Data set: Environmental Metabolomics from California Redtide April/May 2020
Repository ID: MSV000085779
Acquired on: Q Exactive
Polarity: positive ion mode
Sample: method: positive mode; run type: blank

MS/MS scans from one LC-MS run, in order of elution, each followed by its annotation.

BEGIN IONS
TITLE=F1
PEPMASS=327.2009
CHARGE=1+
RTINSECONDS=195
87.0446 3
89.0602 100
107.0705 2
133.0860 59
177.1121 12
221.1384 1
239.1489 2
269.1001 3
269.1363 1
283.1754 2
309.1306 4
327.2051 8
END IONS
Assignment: Composition C14H31O8+; not identified further. Likely class: Organooxygen compounds.
Peak formulas, by exact mass: 89.0602 C4H9O2+; 133.0860 C6H13O3+; 177.1121 C8H17O4+; 327.2051 precursor

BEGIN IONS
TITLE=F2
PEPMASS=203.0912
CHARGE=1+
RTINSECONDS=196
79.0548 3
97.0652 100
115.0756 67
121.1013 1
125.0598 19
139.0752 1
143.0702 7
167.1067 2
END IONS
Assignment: Composition C9H15O5+; not identified further.
Peak formulas, by exact mass: 97.0652 C6H9O+; 115.0756 C6H11O2+ (C3H4O3 lost); 125.0598 C7H9O2+ (C2H6O3 lost); 143.0702 C7H11O3+ (C2H4O2 lost)

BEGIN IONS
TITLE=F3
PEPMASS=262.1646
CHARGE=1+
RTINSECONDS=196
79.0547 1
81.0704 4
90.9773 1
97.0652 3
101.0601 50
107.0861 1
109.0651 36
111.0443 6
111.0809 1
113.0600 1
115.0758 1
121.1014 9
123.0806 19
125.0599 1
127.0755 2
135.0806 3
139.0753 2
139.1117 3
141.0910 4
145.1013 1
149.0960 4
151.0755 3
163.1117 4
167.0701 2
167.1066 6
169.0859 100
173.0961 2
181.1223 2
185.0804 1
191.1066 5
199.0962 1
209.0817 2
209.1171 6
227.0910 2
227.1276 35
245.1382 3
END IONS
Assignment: Ion C12H24NO5+, likely [M+NH4]+ of C12H20O5; structure open.
Peak formulas, by exact mass: 101.0601 C5H9O2+; 109.0651 C7H9O+; 111.0443 C6H7O2+; 149.0960 C10H13O+; 163.1117 C11H15O+ (CH9NO4 lost); 167.1066 C10H15O2+ (C2H9NO3 lost); 169.0859 C9H13O3+ (C3H11NO2 lost); 191.1066 C12H15O2+ (H9NO3 lost); 209.1171 C12H17O3+ (2 H2O + NH3 lost); 227.1276 C12H19O4+ (H2O + NH3 lost)

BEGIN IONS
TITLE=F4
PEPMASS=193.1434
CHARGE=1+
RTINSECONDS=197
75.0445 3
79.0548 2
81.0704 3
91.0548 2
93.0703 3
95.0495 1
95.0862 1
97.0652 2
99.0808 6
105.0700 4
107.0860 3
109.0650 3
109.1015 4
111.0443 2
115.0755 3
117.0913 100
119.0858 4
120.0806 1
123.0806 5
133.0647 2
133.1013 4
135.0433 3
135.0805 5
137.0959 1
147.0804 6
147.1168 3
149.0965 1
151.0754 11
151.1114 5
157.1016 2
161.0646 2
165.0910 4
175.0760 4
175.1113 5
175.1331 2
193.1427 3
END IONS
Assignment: Ion C9H21O4+, likely [M+H]+ of C9H20O4; structure open. Likely class: Organooxygen compounds.
Peak formulas, by exact mass: 99.0808 C6H11O+ (C3H10O3 lost); 105.0700 C8H9+ (CH12O4 lost); 109.1015 C8H13+ (CH8O4 lost); 117.0913 C6H13O2+ (C3H8O2 lost); 193.1427 precursor

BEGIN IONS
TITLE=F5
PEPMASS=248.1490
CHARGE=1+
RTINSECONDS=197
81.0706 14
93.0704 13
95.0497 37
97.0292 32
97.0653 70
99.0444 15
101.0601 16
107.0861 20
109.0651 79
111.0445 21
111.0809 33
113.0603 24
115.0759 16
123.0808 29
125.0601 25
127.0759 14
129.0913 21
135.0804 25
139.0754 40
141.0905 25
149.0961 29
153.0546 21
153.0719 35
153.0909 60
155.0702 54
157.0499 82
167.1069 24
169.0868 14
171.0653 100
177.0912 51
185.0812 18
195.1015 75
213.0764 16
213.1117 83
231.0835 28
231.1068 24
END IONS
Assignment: Ion C11H22NO5+, likely [M+NH4]+ of C11H18O5; structure open.
Peak formulas, by exact mass: 81.0706 C6H9+; 93.0704 C7H9+; 95.0497 C6H7O+; 97.0292 C5H5O2+; 97.0653 C6H9O+; 99.0444 C5H7O2+; 101.0601 C5H9O2+; 107.0861 C8H11+; 109.0651 C7H9O+; 111.0445 C6H7O2+; 111.0809 C7H11O+; 113.0603 C6H9O2+; 115.0759 C6H11O2+; 125.0601 C7H9O2+; 127.0759 C7H11O2+; 129.0913 C7H13O2+; 135.0804 C9H11O+; 139.0754 C8H11O2+; 141.0905 C8H13O2+; 149.0961 C10H13O+ (CH9NO4 lost); 153.0546 C8H9O3+ (C3H13NO2 lost); 153.0909 C9H13O2+ (C2H9NO3 lost); 155.0702 C8H11O3+ (C3H11NO2 lost); 167.1069 C10H15O2+ (CH7NO3 lost); 169.0868 C9H13O3+ (C2H9NO2 lost); 171.0653 C8H11O4+ (C3H11NO lost); 177.0912 C11H13O2+ (H9NO3 lost); 185.0812 C9H13O4+ (C2H9NO lost); 195.1015 C11H15O3+ (2 H2O + NH3 lost)

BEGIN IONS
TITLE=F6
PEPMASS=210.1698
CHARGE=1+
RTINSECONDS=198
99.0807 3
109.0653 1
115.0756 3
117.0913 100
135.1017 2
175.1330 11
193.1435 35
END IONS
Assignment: Ion C9H24NO4+, likely [M+NH4]+ of C9H20O4; structure open. Likely class: Organooxygen compounds.
Candidates for C9H20O4 [M+NH4]+, with the chance of each: 1-[2-(2-hydroxypropoxy)propoxy]propan-2-ol, CC(O)COCC(C)OCC(C)O, p=0.12; 3-[3-(3-hydroxypropoxy)propoxy]propan-1-ol, OCCCOCCCOCCCO, p=0.08; something else, p=0.80
Peak formulas, by exact mass: 117.0913 C6H13O2+ (C3H11NO2 lost); 175.1330 C9H19O3+ (H2O + NH3 lost); 193.1435 C9H21O4+ (NH3 lost)

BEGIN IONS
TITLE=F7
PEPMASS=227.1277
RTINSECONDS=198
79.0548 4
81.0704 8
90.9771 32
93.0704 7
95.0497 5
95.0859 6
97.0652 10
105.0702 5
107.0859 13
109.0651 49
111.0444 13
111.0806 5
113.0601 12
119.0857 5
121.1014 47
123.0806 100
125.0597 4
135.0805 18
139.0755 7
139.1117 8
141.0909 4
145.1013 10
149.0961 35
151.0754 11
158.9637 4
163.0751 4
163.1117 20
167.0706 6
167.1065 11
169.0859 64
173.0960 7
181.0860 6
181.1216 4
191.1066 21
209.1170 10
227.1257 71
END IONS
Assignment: Unassigned.

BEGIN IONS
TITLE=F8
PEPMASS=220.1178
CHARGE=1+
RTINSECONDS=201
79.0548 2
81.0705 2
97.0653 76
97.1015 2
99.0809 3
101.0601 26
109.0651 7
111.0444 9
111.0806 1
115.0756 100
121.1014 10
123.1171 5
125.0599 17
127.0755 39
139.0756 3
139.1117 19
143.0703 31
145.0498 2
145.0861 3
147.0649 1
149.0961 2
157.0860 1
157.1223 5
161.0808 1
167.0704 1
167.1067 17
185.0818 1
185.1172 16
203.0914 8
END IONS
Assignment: Composition C9H18NO5+; not identified further.
Peak formulas, by exact mass: 97.0653 C6H9O+; 101.0601 C5H9O2+; 109.0651 C7H9O+; 111.0444 C6H7O2+; 115.0756 C6H11O2+; 125.0599 C7H9O2+ (C2H9NO3 lost); 127.0755 C7H11O2+ (C2H7NO3 lost); 143.0703 C7H11O3+ (C2H7NO2 lost); 203.0914 C9H15O5+ (NH3 lost)

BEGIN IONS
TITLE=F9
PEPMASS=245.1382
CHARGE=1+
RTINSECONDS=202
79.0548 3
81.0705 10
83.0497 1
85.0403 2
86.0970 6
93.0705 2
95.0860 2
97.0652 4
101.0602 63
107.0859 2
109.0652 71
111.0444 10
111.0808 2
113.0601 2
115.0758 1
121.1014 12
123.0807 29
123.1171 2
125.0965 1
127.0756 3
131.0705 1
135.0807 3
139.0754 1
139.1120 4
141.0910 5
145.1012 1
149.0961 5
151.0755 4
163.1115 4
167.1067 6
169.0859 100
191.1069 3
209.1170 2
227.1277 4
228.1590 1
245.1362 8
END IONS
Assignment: Composition C12H21O5+; not identified further.
Peak formulas, by exact mass: 81.0705 C6H9+; 97.0652 C6H9O+; 101.0602 C5H9O2+; 109.0652 C7H9O+; 111.0444 C6H7O2+; 141.0910 C8H13O2+; 149.0961 C10H13O+ (C2H8O4 lost); 151.0755 C9H11O2+ (C3H10O3 lost); 167.1067 C10H15O2+ (C2H6O3 lost); 169.0859 C9H13O3+ (C3H8O2 lost)

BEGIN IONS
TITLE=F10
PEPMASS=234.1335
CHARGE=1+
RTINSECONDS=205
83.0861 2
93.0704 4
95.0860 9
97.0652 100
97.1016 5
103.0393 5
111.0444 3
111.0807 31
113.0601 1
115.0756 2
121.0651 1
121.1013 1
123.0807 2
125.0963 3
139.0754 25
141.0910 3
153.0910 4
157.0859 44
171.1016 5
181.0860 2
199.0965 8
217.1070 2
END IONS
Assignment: Composition C10H20NO5+; not identified further. Likely class: Lactones.
Peak formulas, by exact mass: 93.0704 C7H9+; 95.0860 C7H11+; 97.0652 C6H9O+; 97.1016 C7H13+; 103.0393 C4H7O3+; 111.0807 C7H11O+; 139.0754 C8H11O2+ (C2H9NO3 lost); 153.0910 C9H13O2+ (CH7NO3 lost); 157.0859 C8H13O3+ (C2H7NO2 lost); 171.1016 C9H15O3+ (CH5NO2 lost); 199.0965 C10H15O4+ (H2O + NH3 lost)

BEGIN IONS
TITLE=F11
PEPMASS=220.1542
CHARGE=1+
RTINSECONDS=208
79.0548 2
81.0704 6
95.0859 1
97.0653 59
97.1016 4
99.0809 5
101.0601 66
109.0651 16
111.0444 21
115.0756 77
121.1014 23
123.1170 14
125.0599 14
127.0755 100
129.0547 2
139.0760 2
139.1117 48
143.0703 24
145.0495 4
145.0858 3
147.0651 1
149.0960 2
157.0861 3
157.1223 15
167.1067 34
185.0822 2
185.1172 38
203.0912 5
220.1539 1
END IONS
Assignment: Ion C10H22NO4+, likely [M+NH4]+ of C10H18O4; structure open.
Peak formulas, by exact mass: 81.0704 C6H9+; 97.0653 C6H9O+; 97.1016 C7H13+; 99.0809 C6H11O+; 101.0601 C5H9O2+; 109.0651 C7H9O+; 111.0444 C6H7O2+; 115.0756 C6H11O2+; 123.1170 C9H15+ (CH7NO4 lost); 125.0599 C7H9O2+ (C3H13NO2 lost); 127.0755 C7H11O2+ (C3H11NO2 lost); 139.1117 C9H15O+ (CH7NO3 lost); 143.0703 C7H11O3+ (C3H11NO lost); 157.1223 C9H17O2+ (CH5NO2 lost); 167.1067 C10H15O2+ (2 H2O + NH3 lost); 185.1172 C10H17O3+ (H2O + NH3 lost); 220.1539 precursor

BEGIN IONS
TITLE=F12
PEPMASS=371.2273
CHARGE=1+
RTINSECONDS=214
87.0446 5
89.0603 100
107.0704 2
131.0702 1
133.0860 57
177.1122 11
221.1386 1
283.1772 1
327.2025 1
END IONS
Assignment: Composition C16H35O9+; not identified further. Likely class: Organooxygen compounds.
Peak formulas, by exact mass: 87.0446 C4H7O2+; 89.0603 C4H9O2+; 133.0860 C6H13O3+; 177.1122 C8H17O4+

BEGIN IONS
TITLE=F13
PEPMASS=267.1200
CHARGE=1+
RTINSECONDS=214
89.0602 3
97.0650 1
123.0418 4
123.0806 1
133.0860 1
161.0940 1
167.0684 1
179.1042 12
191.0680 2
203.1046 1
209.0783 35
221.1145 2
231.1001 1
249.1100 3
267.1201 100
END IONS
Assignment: Ion C12H20NaO5+, likely [M+Na]+ of C12H20O5; structure open.
Peak formulas, by exact mass: 89.0602 C4H9O2+; 123.0418 C5H8NaO2+; 179.1042 C9H16NaO2+ (C3H4O3 lost); 191.0680 C9H12NaO3+ (C3H8O2 lost); 209.0783 C9H14NaO4+ (C3H6O lost); 249.1100 C12H18NaO4+ (H2O lost); 267.1201 precursor

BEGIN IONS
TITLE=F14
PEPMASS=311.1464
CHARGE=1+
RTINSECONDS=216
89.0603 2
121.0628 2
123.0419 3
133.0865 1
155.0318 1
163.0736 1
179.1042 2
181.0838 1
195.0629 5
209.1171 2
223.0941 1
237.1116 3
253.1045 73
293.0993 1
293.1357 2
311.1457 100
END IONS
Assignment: Ion C14H24NaO6+, likely [M+Na]+ of C14H24O6; structure open.
Peak formulas, by exact mass: 123.0419 C5H8NaO2+; 195.0629 C8H12NaO4+; 253.1045 C11H18NaO5+ (C3H6O lost); 311.1457 precursor

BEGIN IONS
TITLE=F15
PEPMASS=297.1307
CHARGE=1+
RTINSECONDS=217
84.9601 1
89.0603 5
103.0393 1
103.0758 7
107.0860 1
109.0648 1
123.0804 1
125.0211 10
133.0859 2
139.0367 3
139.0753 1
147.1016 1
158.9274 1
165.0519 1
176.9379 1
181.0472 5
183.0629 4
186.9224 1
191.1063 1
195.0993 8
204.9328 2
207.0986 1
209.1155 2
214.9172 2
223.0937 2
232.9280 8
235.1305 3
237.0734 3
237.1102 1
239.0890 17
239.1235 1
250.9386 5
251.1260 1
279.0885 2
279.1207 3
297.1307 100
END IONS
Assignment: Ion C13H22NaO6+, likely [M+Na]+ of C13H22O6; structure open.
Peak formulas, by exact mass: 89.0603 C4H9O2+; 103.0393 C4H7O3+; 103.0758 C5H11O2+; 109.0648 C7H9O+; 125.0211 C4H6NaO3+; 133.0859 C6H13O3+; 139.0367 C5H8NaO3+; 147.1016 C7H15O3+; 165.0519 C7H10NaO3+; 181.0472 C7H10NaO4+; 183.0629 C7H12NaO4+; 191.1063 C12H15O2+; 195.0993 C9H16NaO3+; 209.1155 C10H18NaO3+ (C3H4O3 lost); 235.1305 C12H20NaO3+ (CH2O3 lost); 237.0734 C10H14NaO5+ (C3H8O lost); 237.1102 C11H18NaO4+ (C2H4O2 lost); 239.0890 C10H16NaO5+ (C3H6O lost); 251.1260 C12H20NaO4+ (CH2O2 lost); 279.1207 C13H20NaO5+ (H2O lost); 297.1307 precursor

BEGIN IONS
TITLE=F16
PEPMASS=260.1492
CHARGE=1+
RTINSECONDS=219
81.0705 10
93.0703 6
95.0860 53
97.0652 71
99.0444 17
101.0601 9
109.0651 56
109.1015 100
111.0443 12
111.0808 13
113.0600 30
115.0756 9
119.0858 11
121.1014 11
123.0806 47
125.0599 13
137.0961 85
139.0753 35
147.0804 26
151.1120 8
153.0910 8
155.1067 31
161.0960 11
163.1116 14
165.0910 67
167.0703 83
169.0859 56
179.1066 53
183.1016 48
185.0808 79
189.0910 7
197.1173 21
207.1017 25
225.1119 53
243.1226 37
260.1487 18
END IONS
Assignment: Composition C12H22NO5+; not identified further.
Peak formulas, by exact mass: 81.0705 C6H9+; 93.0703 C7H9+; 95.0860 C7H11+; 97.0652 C6H9O+; 99.0444 C5H7O2+; 101.0601 C5H9O2+; 109.0651 C7H9O+; 109.1015 C8H13+; 111.0443 C6H7O2+; 111.0808 C7H11O+; 113.0600 C6H9O2+; 115.0756 C6H11O2+; 119.0858 C9H11+; 125.0599 C7H9O2+; 139.0753 C8H11O2+; 147.0804 C10H11O+; 151.1120 C10H15O+; 153.0910 C9H13O2+; 155.1067 C9H15O2+; 161.0960 C11H13O+ (CH9NO4 lost); 163.1116 C11H15O+ (CH7NO4 lost); 165.0910 C10H13O2+ (C2H9NO3 lost); 167.0703 C9H11O3+ (C3H11NO2 lost); 169.0859 C9H13O3+ (C3H9NO2 lost); 179.1066 C11H15O2+ (CH7NO3 lost); 183.1016 C10H15O3+ (C2H7NO2 lost); 185.0808 C9H13O4+ (C3H9NO lost); 189.0910 C12H13O2+ (H9NO3 lost); 197.1173 C11H17O3+ (CH5NO2 lost); 207.1017 C12H15O3+ (2 H2O + NH3 lost); 225.1119 C12H17O4+ (H2O + NH3 lost); 243.1226 C12H19O5+ (NH3 lost); 260.1487 precursor

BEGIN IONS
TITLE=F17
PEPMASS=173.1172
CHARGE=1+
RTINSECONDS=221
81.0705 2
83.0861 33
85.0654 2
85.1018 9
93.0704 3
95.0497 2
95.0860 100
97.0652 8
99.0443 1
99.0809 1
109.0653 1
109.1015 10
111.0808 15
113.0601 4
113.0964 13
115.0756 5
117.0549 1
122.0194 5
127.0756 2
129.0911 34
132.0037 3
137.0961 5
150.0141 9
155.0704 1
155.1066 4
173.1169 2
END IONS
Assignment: Composition C9H17O3+; not identified further.
Peak formulas, by exact mass: 83.0861 C6H11+ (C3H6O3 lost); 85.1018 C6H13+ (C3H4O3 lost); 95.0860 C7H11+ (C2H6O3 lost); 97.0652 C6H9O+ (C3H8O2 lost); 109.1015 C8H13+ (CH2O2 + H2O lost); 111.0808 C7H11O+ (C2H6O2 lost); 113.0964 C7H13O+ (C2H4O2 lost); 115.0756 C6H11O2+ (C3H6O lost); 129.0911 C7H13O2+ (C2H4O lost); 173.1169 precursor

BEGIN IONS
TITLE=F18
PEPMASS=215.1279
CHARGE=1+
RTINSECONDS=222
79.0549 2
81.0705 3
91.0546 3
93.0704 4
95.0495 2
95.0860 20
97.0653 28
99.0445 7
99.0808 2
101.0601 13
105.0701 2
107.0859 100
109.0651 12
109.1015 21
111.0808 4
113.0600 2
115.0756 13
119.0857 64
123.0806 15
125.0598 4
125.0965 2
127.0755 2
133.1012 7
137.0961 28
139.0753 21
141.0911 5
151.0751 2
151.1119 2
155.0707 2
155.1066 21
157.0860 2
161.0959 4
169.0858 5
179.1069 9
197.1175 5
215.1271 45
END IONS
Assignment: Composition C11H19O4+; not identified further.
Peak formulas, by exact mass: 93.0704 C7H9+; 95.0860 C7H11+; 97.0653 C6H9O+; 99.0445 C5H7O2+; 101.0601 C5H9O2+; 107.0859 C8H11+; 109.0651 C7H9O+; 109.1015 C8H13+; 115.0756 C6H11O2+; 119.0857 C9H11+ (C2H8O4 lost); 133.1012 C10H13+ (CH6O4 lost); 139.0753 C8H11O2+ (C3H8O2 lost); 141.0911 C8H13O2+ (C3H6O2 lost); 155.1066 C9H15O2+ (C2H4O2 lost); 169.0858 C9H13O3+ (C2H6O lost); 179.1069 C11H15O2+ (2 H2O lost); 197.1175 C11H17O3+ (H2O lost); 215.1271 precursor
